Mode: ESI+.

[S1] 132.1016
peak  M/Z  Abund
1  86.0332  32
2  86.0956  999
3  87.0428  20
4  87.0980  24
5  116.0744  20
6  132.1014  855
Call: C6H14NO2+; most likely C6H13NO2 as [M+H]+. No structure assigned. Class: Carboxylic acids and derivatives. Estimated probability 0.98. tR 21 s.
Peaks: 132.1014 = precursor; 86.0956 = C5H12N+ (loss of CH2O2)
Chance of each structure for C6H13NO2 [M+H]+: 2-(propylamino)propanoic acid, CCCNC(C)C(=O)O (0.07); Leucine, CC(C)CC(N)C(=O)O (0.07); something else (0.86)

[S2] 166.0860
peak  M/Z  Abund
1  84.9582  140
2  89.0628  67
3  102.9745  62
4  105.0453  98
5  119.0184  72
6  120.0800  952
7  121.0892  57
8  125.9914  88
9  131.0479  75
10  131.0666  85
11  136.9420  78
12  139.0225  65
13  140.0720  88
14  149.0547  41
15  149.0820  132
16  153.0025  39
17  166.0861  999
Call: The ion is C9H12NO2+. Estimated probability 1.00. tR 54 s.
Peaks: 166.0861 = precursor; 120.0800 = C8H10N+ (loss of CH2O2)
Chance of each structure: Cinnamic acid, O=C(O)C=Cc1ccccc1 as [M+NH4]+ (0.21); Phenylalanine, NC(Cc1ccccc1)C(=O)O as [M+H]+ (0.09); something else (0.70)

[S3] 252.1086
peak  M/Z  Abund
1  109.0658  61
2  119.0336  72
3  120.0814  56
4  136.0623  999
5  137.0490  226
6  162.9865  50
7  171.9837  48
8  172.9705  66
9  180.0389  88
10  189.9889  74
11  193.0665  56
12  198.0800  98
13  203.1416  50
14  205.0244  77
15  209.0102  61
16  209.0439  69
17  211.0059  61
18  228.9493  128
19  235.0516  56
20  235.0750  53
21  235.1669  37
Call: C10H14N5O3+; most likely C10H13N5O3 as [M+H]+. No structure assigned. Estimated probability 0.91. tR 64 s.
Peaks: 136.0623 = C5H6N5+; 120.0814 = C8H10N+
Chance of each structure for C10H13N5O3 [M+H]+: cordycepin, Nc1ncnc2c1ncn2C1OC(CO)CC1O (0.34); 5'-deoxyadenosine, CC1OC(n2cnc3c(N)ncnc32)C(O)C1O (0.10); Oxetanocin A, Nc1ncnc2c1ncn2C1OC(CO)C1CO (0.04); something else (0.52)

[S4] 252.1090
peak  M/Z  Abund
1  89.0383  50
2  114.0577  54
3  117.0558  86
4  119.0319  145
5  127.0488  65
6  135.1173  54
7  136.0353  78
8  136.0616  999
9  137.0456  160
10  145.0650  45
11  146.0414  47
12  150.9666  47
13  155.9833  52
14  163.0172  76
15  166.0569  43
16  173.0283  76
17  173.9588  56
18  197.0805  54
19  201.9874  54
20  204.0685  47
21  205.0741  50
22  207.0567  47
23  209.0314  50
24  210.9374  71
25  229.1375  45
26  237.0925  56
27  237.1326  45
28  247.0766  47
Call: C10H14N5O3+; most likely C10H13N5O3 as [M+H]+. No structure assigned. Estimated probability 0.91. tR 66 s.
Peaks: 137.0456 = C5H5N4O+; 136.0616 = C5H6N5+; 89.0383 = C7H5+
Chance of each structure for C10H13N5O3 [M+H]+: cordycepin, Nc1ncnc2c1ncn2C1OC(CO)CC1O (0.19); 5'-deoxyadenosine, CC1OC(n2cnc3c(N)ncnc32)C(O)C1O (0.10); Deoxyadenosine, Nc1ncnc2c1ncn2C1CC(O)C(CO)O1 (0.08); Oxetanocin A, Nc1ncnc2c1ncn2C1OC(CO)C1CO (0.05); something else (0.58)

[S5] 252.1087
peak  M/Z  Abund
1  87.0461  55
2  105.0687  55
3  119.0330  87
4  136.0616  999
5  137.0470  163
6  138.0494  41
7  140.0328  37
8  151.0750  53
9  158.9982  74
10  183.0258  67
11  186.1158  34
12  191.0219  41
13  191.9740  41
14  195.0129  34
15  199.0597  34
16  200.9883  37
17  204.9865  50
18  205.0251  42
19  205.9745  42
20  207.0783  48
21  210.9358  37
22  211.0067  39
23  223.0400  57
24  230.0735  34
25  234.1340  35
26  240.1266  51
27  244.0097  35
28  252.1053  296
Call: C10H14N5O3+; most likely C10H13N5O3 as [M+H]+. No structure assigned. Estimated probability 0.91. tR 68 s.
Peaks: 137.0470 = C7H7NO2+•; 136.0616 = C5H6N5+
Chance of each structure for C10H13N5O3 [M+H]+: cordycepin, Nc1ncnc2c1ncn2C1OC(CO)CC1O (0.21); 5'-deoxyadenosine, CC1OC(n2cnc3c(N)ncnc32)C(O)C1O (0.10); Oxetanocin A, Nc1ncnc2c1ncn2C1OC(CO)C1CO (0.06); Nc1ncnc2c1ncn2C1OCC(CO)C1O (0.03); something else (0.60)

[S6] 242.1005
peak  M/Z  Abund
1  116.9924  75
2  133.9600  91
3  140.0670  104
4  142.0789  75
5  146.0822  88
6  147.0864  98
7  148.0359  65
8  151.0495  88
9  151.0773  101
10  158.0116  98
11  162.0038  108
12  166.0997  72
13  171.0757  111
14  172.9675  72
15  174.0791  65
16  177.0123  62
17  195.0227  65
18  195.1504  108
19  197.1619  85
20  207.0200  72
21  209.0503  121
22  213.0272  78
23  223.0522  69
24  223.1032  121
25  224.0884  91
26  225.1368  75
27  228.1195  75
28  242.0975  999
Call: No confident match or formula. tR 104 s.

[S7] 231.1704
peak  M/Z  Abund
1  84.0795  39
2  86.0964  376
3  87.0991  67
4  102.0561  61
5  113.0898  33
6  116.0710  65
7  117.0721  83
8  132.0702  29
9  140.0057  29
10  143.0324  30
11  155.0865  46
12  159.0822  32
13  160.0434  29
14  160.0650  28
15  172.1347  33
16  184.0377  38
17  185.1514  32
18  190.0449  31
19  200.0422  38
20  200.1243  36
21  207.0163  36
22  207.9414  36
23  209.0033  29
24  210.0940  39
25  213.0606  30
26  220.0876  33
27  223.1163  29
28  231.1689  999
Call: The ion is C11H23N2O3+. Class: Carboxylic acids and derivatives. Estimated probability 0.92. tR 111 s.
Peaks: 231.1689 = precursor; 116.0710 = C5H10NO2+; 86.0964 = C5H12N+

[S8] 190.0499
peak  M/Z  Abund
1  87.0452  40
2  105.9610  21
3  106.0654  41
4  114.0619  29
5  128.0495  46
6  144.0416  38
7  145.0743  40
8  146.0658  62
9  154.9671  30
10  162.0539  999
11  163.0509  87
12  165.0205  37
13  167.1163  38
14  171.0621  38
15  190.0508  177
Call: C10H8NO3+; most likely C10H7NO3 as [M+H]+. No structure assigned. Estimated probability 0.92. tR 124 s.
Peaks: 190.0508 = precursor; 162.0539 = C9H8NO2+ (loss of CO); 128.0495 = C9H6N+ (loss of CH2O3); 106.0654 = C7H8N+ (loss of C3O3)
Chance of each structure for C10H7NO3 [M+H]+: Kynurenic acid, O=C(O)c1cc(=O)c2ccccc2[nH]1 (0.34); 8-hydroxy-2-quinolinecarboxylic acid, O=C(O)c1ccc2cccc(O)c2n1 (0.06); something else (0.60)

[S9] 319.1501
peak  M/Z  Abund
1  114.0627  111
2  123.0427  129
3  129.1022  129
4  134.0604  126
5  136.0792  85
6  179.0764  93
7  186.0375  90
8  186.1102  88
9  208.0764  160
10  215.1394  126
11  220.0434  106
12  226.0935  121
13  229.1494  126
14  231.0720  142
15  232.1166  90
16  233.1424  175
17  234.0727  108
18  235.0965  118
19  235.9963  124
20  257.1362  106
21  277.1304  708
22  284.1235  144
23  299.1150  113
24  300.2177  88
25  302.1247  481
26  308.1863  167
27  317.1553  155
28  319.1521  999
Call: No annotation. tR 128 s.

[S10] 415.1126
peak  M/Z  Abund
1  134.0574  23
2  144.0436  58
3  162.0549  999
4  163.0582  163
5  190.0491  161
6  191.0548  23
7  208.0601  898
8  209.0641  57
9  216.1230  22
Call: The ion is C20H19N2O8+. Estimated probability 0.98. tR 128 s.
Peaks: 208.0601 = C10H10NO4+; 190.0491 = C10H8NO3+; 162.0549 = C9H8NO2+; 144.0436 = C9H6NO+

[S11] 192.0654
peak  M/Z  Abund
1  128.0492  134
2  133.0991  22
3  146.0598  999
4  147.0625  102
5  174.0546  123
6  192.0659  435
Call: The ion is C10H10NO3+. Estimated probability 1.00. tR 142 s.
Peaks: 192.0659 = precursor; 174.0546 = C10H8NO2+ (loss of H2O); 146.0598 = C9H8NO+ (loss of CH2O2); 128.0492 = C9H6N+ (loss of CH2O2 + H2O)

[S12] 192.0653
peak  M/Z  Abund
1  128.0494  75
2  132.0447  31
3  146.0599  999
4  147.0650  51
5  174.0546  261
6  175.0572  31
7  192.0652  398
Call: The ion is C10H10NO3+. Class: Indoles and derivatives. Estimated probability 1.00. tR 144 s.
Peaks: 192.0652 = precursor; 174.0546 = C10H8NO2+ (loss of H2O); 146.0599 = C9H8NO+ (loss of CH2O2); 128.0494 = C9H6N+ (loss of CH2O2 + H2O)

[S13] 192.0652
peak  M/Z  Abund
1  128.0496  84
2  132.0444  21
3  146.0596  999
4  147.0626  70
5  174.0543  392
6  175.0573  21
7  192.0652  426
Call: The ion is C10H10NO3+. Class: Indoles and derivatives. Estimated probability 1.00. tR 145 s.
Peaks: 192.0652 = precursor; 174.0543 = C10H8NO2+ (loss of H2O); 146.0596 = C9H8NO+ (loss of CH2O2); 128.0496 = C9H6N+ (loss of CH2O2 + H2O)

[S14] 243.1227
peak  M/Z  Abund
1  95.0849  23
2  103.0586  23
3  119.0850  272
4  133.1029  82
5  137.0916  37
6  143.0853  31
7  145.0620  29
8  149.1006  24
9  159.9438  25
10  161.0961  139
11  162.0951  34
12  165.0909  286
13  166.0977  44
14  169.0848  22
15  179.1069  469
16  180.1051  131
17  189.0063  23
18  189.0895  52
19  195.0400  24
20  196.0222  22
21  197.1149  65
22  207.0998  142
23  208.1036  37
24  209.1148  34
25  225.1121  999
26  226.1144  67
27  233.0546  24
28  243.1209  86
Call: C12H19O5+; most likely C12H18O5 as [M+H]+. No structure assigned. Estimated probability 0.97. tR 158 s.
Peaks: 243.1209 = precursor; 225.1121 = C12H17O4+ (loss of H2O); 179.1069 = C11H15O2+ (loss of CH2O2 + H2O); 165.0909 = C10H13O2+ (loss of C2H6O3); 161.0961 = C11H13O+ (loss of CH6O4); 119.0850 = C9H11+
Chance of each structure for C12H18O5 [M+H]+: O=C(O)CCC12CCCCC1(O)OC(=O)CC2 (0.10); O=C(O)CCC1(CCC(=O)O)CCCCC1=O (0.09); O=C(O)CCCCC1C(=O)CCC1CC(=O)O (in silico) (0.07); CC1CCC(CC(=O)O)C(CCC(=O)O)C1=O (0.05); 3-[3-(2-carboxyethyl)-2-oxocyclohexyl]propanoic acid, O=C(O)CCC1CCCC(CCC(=O)O)C1=O (0.04); something else (0.65)

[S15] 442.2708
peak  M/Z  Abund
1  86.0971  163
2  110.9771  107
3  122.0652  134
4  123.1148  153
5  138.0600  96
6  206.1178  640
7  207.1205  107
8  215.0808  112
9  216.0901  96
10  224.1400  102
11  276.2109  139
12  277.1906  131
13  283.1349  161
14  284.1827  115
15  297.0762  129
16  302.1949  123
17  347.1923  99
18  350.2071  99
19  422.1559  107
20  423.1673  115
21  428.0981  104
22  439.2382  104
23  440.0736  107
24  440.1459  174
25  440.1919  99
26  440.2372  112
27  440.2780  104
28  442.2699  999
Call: Unknown. tR 158 s.

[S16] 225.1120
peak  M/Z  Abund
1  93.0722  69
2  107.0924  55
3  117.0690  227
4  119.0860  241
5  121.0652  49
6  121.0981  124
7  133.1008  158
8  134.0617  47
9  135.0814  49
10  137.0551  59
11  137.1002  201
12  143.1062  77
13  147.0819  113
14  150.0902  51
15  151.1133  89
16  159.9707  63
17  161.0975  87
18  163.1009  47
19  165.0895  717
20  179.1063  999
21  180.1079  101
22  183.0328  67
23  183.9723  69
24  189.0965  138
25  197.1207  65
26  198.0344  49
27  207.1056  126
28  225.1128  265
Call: The ion is C12H17O4+. This ion alone may not settle the call. Estimated probability 0.97. tR 160 s.
Peaks: 225.1128 = precursor; 179.1063 = C11H15O2+ (loss of CH2O2); 143.1062 = C8H15O2+ (loss of C4H2O2); 133.1008 = C10H13+ (loss of C2H4O4); 121.0652 = C8H9O+; 119.0860 = C9H11+; 117.0690 = C9H9+

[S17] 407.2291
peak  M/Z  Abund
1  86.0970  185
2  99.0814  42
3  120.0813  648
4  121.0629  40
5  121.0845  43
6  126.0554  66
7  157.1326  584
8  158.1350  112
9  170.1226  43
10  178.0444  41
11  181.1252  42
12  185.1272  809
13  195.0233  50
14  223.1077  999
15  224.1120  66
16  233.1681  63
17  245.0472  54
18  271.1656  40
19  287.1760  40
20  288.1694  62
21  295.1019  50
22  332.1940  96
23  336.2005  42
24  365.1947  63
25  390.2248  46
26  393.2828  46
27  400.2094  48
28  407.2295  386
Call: C20H31N4O5+; most likely C20H30N4O5 as [M+H]+. No structure assigned. Class: Polypeptides. Estimated probability 0.96. tR 191 s.
Peaks: 407.2295 = precursor; 288.1694 = C16H22N3O2+; 223.1077 = C11H15N2O3+; 185.1272 = C9H17N2O2+; 157.1326 = C8H17N2O+; 126.0554 = C6H8NO2+; 120.0813 = C8H10N+; 86.0970 = C5H12N+
Chance of each structure for C20H30N4O5 [M+H]+: CC(C)CC(NC(=O)C(C)N)C(=O)NC(Cc1ccccc1)C(=O)NCC(=O)O (in silico) (0.15); CCC(C)C(NC(=O)C(C)N)C(=O)NC(Cc1ccccc1)C(=O)NCC(=O)O (in silico) (0.05); something else (0.80)

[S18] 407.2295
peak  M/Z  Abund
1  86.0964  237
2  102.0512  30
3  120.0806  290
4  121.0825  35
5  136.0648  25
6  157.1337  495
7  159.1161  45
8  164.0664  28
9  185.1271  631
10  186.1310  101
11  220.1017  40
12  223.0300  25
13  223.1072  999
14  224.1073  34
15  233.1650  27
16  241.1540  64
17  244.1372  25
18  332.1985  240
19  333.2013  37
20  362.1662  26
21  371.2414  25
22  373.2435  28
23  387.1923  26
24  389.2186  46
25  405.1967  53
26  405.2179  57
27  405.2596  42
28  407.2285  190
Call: C20H31N4O5+; most likely C20H30N4O5 as [M+H]+. No structure assigned. Class: Polypeptides. Estimated probability 0.97. tR 193 s.
Peaks: 407.2285 = precursor; 389.2186 = C20H29N4O4+ (loss of H2O); 241.1540 = C12H21N2O3+; 223.1072 = C11H15N2O3+; 159.1161 = C12H15+; 157.1337 = C8H17N2O+; 120.0806 = C8H10N+; 86.0964 = C5H12N+
Chance of each structure for C20H30N4O5 [M+H]+: CC(C)CC(NC(=O)C(C)N)C(=O)NC(Cc1ccccc1)C(=O)NCC(=O)O (in silico) (0.15); CCC(C)C(NC(=O)C(C)N)C(=O)NC(Cc1ccccc1)C(=O)NCC(=O)O (in silico) (0.05); something else (0.80)

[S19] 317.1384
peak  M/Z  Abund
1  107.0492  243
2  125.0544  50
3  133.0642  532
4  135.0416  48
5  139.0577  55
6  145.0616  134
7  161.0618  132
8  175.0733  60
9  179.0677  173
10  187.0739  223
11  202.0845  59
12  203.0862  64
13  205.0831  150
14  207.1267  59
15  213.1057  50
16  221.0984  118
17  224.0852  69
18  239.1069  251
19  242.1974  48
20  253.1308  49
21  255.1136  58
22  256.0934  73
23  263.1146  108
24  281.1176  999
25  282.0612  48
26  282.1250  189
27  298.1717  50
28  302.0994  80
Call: The ion is C18H21O5+. This ion alone may not settle the call. Estimated probability 0.92. tR 193 s.
Peaks: 282.1250 = C18H18O3+•; 281.1176 = C18H17O3+ (loss of 2 H2O); 239.1069 = C16H15O2+ (loss of C2H6O3); 203.0862 = C16H11+; 133.0642 = C9H9O+; 107.0492 = C7H7O+

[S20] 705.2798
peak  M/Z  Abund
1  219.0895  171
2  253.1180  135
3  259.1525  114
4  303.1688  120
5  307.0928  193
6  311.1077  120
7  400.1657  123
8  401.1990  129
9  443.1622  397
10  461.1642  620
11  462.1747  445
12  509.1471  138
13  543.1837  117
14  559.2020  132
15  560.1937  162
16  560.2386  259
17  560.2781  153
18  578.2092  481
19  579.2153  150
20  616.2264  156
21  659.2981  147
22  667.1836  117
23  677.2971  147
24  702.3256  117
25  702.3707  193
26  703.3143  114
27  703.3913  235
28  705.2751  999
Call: Unknown. tR 193 s.

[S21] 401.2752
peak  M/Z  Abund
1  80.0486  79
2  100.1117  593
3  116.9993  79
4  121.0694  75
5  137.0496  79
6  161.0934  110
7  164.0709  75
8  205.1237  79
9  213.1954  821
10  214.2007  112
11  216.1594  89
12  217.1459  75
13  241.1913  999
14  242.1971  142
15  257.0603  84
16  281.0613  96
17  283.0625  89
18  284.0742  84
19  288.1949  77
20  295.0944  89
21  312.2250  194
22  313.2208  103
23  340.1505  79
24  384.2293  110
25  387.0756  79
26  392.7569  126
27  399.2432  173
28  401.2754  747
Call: No annotation. tR 201 s.

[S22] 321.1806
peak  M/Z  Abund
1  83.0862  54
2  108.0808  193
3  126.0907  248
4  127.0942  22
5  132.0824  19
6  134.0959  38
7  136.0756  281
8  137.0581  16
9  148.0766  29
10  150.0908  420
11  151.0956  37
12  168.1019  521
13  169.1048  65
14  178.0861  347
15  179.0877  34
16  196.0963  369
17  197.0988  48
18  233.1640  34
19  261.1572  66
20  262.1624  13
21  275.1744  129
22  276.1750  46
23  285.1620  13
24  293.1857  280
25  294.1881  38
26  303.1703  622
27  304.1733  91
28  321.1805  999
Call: C17H25N2O4+; most likely C17H24N2O4 as [M+H]+. No structure assigned. Estimated probability 0.91. tR 225 s.
Peaks: 321.1805 = precursor; 303.1703 = C17H23N2O3+ (loss of H2O); 293.1857 = C16H25N2O3+ (loss of CO); 275.1744 = C16H23N2O2+ (loss of CH2O2); 233.1640 = C14H21N2O+ (loss of C3H4O3); 196.0963 = C10H14NO3+; 178.0861 = C10H12NO2+; 168.1019 = C9H14NO2+; 150.0908 = C9H12NO+; 136.0756 = C8H10NO+; 134.0959 = C9H12N+; 126.0907 = C7H12NO+; 108.0808 = C7H10N+; 83.0862 = C6H11+

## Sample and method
Species: Mus musculus
Acquired on: Bruker impact HD (Q-TOF)
Study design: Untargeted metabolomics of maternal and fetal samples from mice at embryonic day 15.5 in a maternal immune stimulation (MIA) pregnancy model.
This injection: time: embryonic day 15.5
Title: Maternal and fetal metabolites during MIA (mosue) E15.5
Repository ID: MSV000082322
